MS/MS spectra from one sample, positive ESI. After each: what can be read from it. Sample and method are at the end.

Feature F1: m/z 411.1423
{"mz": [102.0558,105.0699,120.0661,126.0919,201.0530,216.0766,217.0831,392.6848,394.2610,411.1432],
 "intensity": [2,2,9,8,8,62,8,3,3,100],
 "ann": ["","","","","C10H10NaO3+","C11H13NaO3+•","","","","C21H24NaO7+ (precursor)"]}
Assignment: Likely formula C21H24O7 ([M+Na]+, ion C21H24NaO7+). (p = 0.93). Elutes at 18.0 min.
Possible structures for C21H24O7 [M+Na]+ (probability): C=CCc1cc(OC)c(OC(C)C(O)c2cc(O)c3c(c2)OCO3)c(OC)c1 (in silico) 0.06 | C=CCc1cc(OC)c(OC(CO)C(=O)c2ccc(O)c(OC)c2)c(OC)c1 (in silico) 0.03 | C=CCc1cc(OC)c(OC(C)C(O)c2cc3c(cc2O)OCO3)c(OC)c1 (in silico) 0.03 | something else 0.88

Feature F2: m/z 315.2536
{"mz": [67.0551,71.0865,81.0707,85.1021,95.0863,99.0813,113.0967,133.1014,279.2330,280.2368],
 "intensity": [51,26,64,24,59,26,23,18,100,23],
 "ann": ["C5H7+","C5H11+","C6H9+","C6H13+","C7H11+","C6H11O+","C7H13O+","C10H13+","C18H31O2+ (2 H2O lost)",""]}
Assignment: The ion is C18H35O4+. (p = 1.00). Elutes at 17.8 min.

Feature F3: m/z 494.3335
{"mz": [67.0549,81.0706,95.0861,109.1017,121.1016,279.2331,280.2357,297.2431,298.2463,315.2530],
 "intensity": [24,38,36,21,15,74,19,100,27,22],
 "ann": ["C5H7+","C6H9+","C7H11+","C8H13+","C9H13+","","","C18H33O3+","",""]}
Assignment: Likely formula C24H44O9 ([M+NH4]+, ion C24H48NO9+). (p = 0.93). Elutes at 17.8 min.

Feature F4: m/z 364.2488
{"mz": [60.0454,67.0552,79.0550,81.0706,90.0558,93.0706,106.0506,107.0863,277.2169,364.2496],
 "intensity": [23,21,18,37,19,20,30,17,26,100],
 "ann": ["C2H6NO+","C5H7+","C6H7+","C6H9+","","C7H9+","C3H8NO3+","C8H11+","","C21H34NO4+ (precursor)"]}
Assignment: Level 3: related to FA 18:3 amide of serine, with -H2 (-2.0157 Da). (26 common, 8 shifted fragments) Formula C21H33NO4, [M+H]+. Treat the relationship as a lead only. Elutes at 18.1 min.

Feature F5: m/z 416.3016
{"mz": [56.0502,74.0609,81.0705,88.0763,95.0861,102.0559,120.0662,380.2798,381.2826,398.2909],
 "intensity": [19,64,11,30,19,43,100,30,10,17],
 "ann": ["C3H6N+","C3H8NO+","C6H9+","C4H10NO+","C7H11+","C4H8NO2+","C4H10NO3+","","",""]}
Assignment: Likely formula C22H41NO6 ([M+H]+, ion C22H42NO6+). Likely class: Carboxylic acids and derivatives. (p = 0.96). Elutes at 18.0 min.

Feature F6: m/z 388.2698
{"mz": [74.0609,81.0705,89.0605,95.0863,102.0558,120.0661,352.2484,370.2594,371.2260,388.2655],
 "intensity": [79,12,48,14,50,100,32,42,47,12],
 "ann": ["C3H8NO+","C6H9+","C4H9O2+","C7H11+","C4H8NO2+","C4H10NO3+","","","",""]}
Assignment: Likely formula C20H37NO6 ([M+H]+, ion C20H38NO6+). (p = 0.96). Elutes at 17.7 min.

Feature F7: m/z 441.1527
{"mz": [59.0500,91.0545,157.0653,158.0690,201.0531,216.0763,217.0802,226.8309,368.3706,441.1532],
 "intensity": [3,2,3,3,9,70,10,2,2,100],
 "ann": ["","","C11H9O+","","C10H10NaO3+","C11H13NaO3+•","","","","C22H26NaO8+ (precursor)"]}
Assignment: Likely formula C22H26O8 ([M+Na]+, ion C22H26NaO8+). (p = 0.96). Elutes at 17.8 min.

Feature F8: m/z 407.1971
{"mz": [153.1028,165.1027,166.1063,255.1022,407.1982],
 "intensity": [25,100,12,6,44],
 "ann": ["C8H13N2O+","C9H13N2O+","","C16H15O3+","C24H27N2O4+ (precursor)"]}
Assignment: Ion C24H27N2O4+; neutral C24H26N2O4, RDBE 13; structure open. Elutes at 17.7 min.

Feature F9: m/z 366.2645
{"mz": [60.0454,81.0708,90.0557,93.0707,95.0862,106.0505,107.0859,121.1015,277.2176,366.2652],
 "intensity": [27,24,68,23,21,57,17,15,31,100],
 "ann": ["C2H6NO+","C6H9+","C3H8NO2+","C7H9+","C7H11+","C3H8NO3+","C8H11+","C9H13+","C18H29O2+ (C3H7NO2 lost)","C21H36NO4+ (precursor)"]}
Assignment: The ion is C21H36NO4+. Likely class: Carboxylic acids and derivatives. (p = 1.00). Elutes at 17.9 min.

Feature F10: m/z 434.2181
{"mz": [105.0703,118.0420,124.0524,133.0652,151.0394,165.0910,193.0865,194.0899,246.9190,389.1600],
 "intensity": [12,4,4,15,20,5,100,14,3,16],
 "ann": ["C8H9+","","","C9H9O+","C8H7O3+","C10H13O2+","C11H13O3+","","",""]}
Assignment: Likely formula C23H28O7 ([M+NH4]+, ion C23H32NO7+). (p = 0.96). Elutes at 18.0 min.
Possible structures for C23H28O7 [M+NH4]+ (probability): C=CCc1cc(OC)c(OC(C)C(OC(C)=O)c2ccc(O)c(OC)c2)c(OC)c1 0.06 | C=CCc1cc(OC)c(OC(C)C(=O)c2cc(OC)c(OC)c(OC)c2)c(OC)c1 0.04 | something else 0.90

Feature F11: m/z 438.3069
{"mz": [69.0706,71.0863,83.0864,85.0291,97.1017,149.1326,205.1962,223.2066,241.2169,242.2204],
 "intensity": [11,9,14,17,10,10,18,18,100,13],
 "ann": ["C5H9+","C5H11+","C6H11+","C4H5O2+","C7H13+","C11H17+","C15H25+","C15H27O+","C15H29O2+",""]}
Assignment: Likely formula C21H40O8 ([M+NH4]+, ion C21H44NO8+). (p = 0.99). Elutes at 17.8 min.

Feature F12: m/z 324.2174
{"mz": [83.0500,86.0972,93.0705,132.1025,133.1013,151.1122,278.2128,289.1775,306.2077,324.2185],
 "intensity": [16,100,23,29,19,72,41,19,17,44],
 "ann": ["C5H7O+","C5H12N+","C7H9+","C6H14NO2+","C10H13+","C10H15O+","C17H28NO2+ (CH2O2 lost)","","C18H28NO3+ (H2O lost)","C18H30NO4+ (precursor)"]}
Assignment: The ion is C18H30NO4+. Likely class: Carboxylic acids and derivatives. (p = 1.00). Elutes at 17.8 min.

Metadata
Organism: Cyrtopodium glutiniferum
Instrument: Q Exactive Plus
Preparation in this study: Orchid extracts analysed on a Q Exactive Plus mass spectrometer.
Title: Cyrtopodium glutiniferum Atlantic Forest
